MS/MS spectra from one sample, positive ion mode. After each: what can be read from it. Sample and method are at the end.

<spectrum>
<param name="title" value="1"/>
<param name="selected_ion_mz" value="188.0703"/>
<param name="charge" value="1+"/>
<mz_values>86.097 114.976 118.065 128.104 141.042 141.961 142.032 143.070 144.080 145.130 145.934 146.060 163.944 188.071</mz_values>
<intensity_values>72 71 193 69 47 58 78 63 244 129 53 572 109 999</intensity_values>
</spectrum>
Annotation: Composition C11H10NO2+; not identified further. Elutes at 93 s.

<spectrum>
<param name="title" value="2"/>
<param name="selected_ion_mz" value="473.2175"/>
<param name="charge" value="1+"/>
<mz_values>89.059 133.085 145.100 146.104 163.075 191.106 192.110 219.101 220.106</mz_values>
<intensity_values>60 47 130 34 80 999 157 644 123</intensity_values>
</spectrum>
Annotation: Composition C26H33O8+; not identified further. Class: Phenylpropanoic acids. Elutes at 219 s.

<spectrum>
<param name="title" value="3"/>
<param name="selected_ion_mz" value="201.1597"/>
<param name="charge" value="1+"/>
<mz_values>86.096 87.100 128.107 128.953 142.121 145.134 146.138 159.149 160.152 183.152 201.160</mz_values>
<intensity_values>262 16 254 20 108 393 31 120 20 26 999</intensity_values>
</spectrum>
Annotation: C10H20N2O2, [M+H]+, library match (level 2). SMILES CCC(=O)NCCCCCNC(C)=O Isomers are not excluded. Elutes at 122 s.

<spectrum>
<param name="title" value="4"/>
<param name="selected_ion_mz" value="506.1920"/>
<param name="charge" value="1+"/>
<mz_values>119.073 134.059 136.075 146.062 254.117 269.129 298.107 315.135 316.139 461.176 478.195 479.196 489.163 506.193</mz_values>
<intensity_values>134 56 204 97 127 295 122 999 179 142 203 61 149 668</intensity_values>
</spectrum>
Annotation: Ion C27H28N3O7+, likely [M+H]+ of C27H27N3O7; structure open. Elutes at 155 s.
Candidates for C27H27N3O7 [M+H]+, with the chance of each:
NC1Cc2ccc(O)c(c2)Oc2ccc(cc2)CC(C(=O)O)NC(=O)C(Cc2ccc(O)cc2)NC1=O (in silico): 0.14
NC1Cc2ccc(cc2)Oc2cc(ccc2O)CC(C(=O)O)N=C(O)C(Cc2ccc(O)cc2)N=C1O (in silico): 0.03
other: 0.83

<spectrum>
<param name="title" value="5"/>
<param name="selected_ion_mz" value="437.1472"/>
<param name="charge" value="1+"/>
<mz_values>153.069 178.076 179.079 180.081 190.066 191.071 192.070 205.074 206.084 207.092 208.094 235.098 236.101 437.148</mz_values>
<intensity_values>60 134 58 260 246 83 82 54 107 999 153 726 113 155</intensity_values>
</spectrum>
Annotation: Putatively Losartan carboxylic acid (C22H21ClN6O2, [M+H]+): C(=O)(O)c1c(Cl)nc(CCCC)n1Cc1ccc(-c2ccccc2-c2nn[nH]n2)cc1. Elutes at 275 s.

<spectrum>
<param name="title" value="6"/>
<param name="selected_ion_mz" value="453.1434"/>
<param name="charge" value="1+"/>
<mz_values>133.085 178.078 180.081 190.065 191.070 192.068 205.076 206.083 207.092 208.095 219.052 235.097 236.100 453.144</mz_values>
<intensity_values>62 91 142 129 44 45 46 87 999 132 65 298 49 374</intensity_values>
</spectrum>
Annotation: Ion C22H22ClN6O3+, likely [M+H]+ of C22H21ClN6O3; structure open. Elutes at 222 s.
Candidates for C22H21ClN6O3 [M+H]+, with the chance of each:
CC(O)CCc1nc(Cl)c(C(=O)O)n1Cc1ccc(-c2ccccc2-c2nn[nH]n2)cc1 (in silico): 0.09
CCCC(O)c1nc(Cl)c(C(=O)O)n1Cc1ccc(-c2ccccc2-c2nn[nH]n2)cc1 (in silico): 0.03
other: 0.88

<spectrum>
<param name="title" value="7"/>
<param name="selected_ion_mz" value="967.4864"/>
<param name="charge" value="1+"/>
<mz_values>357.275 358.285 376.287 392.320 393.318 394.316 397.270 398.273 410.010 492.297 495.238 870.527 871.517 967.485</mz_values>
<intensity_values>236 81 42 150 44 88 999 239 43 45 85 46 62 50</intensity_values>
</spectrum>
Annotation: Composition C48H80NaO14S2+; not identified further. Elutes at 268 s.
Candidates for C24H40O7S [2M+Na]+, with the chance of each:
CC(CCC(=O)O)C1CCC2C3CCC4CC(OS(=O)(=O)O)CCC4(C)C3CC(O)C12C: 0.30
Ursodeoxycholic acid 3-sulfate, CC(CCC(=O)O)C1CCC2C3C(O)CC4CC(OS(=O)(=O)O)CCC4(C)C3CCC12C: 0.05
other: 0.65

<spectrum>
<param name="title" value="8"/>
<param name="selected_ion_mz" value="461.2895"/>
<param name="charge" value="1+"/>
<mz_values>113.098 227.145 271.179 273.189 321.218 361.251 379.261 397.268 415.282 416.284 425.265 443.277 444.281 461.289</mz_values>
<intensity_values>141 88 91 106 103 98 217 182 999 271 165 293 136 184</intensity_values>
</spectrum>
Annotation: Composition C27H41O6+; not identified further. Elutes at 269 s.

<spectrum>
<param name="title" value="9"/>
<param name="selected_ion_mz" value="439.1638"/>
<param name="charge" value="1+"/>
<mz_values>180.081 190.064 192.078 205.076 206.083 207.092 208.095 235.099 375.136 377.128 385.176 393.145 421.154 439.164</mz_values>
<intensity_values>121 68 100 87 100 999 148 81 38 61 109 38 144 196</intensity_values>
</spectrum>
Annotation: Composition C22H24ClN6O2+; not identified further. Elutes at 210 s.

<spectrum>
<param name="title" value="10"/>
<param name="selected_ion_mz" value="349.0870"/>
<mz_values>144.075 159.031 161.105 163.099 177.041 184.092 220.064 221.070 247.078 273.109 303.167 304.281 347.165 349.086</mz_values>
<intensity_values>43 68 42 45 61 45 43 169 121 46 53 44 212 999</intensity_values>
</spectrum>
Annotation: No confident match or formula. Elutes at 136 s.

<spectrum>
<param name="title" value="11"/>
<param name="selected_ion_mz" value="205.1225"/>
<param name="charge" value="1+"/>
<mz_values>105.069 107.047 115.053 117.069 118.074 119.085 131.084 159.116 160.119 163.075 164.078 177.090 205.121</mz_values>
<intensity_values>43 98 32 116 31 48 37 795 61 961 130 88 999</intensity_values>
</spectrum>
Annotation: Composition C13H17O2+; not identified further. Class: Phenylpropanoic acids. Elutes at 214 s.

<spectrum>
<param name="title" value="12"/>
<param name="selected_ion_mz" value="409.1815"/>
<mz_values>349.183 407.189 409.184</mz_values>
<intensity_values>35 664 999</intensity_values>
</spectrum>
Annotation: No annotation. Elutes at 151 s.

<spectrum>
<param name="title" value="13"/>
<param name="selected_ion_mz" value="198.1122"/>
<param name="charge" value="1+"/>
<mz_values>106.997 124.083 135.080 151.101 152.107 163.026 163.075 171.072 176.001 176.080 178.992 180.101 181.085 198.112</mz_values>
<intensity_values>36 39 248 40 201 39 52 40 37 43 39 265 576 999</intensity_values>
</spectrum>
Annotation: Composition C10H16NO3+; not identified further. Elutes at 133 s.

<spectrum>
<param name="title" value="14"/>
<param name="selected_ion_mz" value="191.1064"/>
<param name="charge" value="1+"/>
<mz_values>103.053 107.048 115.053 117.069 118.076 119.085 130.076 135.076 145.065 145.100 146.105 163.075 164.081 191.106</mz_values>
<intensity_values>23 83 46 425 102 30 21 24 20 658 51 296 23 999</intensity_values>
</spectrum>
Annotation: Composition C12H15O2+; not identified further. May be an in-source fragment. Elutes at 219 s.

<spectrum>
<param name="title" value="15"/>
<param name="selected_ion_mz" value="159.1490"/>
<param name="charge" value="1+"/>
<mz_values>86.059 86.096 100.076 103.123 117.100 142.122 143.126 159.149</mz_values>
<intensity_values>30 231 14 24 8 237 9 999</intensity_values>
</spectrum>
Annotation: C8H18N2O, seen as [M+H]+; assigned to C3:0 Cadaverine, CCC(=O)NCCCCCN. Class: Carboxylic acids and derivatives. Elutes at 31 s.
Candidates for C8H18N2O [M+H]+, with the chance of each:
C3:0 Cadaverine, CCC(=O)NCCCCCN: 0.97
other: 0.03

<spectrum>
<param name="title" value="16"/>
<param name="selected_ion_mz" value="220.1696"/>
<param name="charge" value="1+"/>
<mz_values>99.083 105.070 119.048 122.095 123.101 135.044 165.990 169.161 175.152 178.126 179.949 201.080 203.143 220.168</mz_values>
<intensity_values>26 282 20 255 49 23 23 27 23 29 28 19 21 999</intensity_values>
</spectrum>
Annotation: Composition C14H22NO+; not identified further. This ion alone may not settle the call. Elutes at 285 s.

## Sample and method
Species: Homo sapiens
Acquired on: maXis impact HD
This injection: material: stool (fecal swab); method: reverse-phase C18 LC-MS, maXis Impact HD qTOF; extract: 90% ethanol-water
Dataset: American Gut Phase 1 - Metabolomics
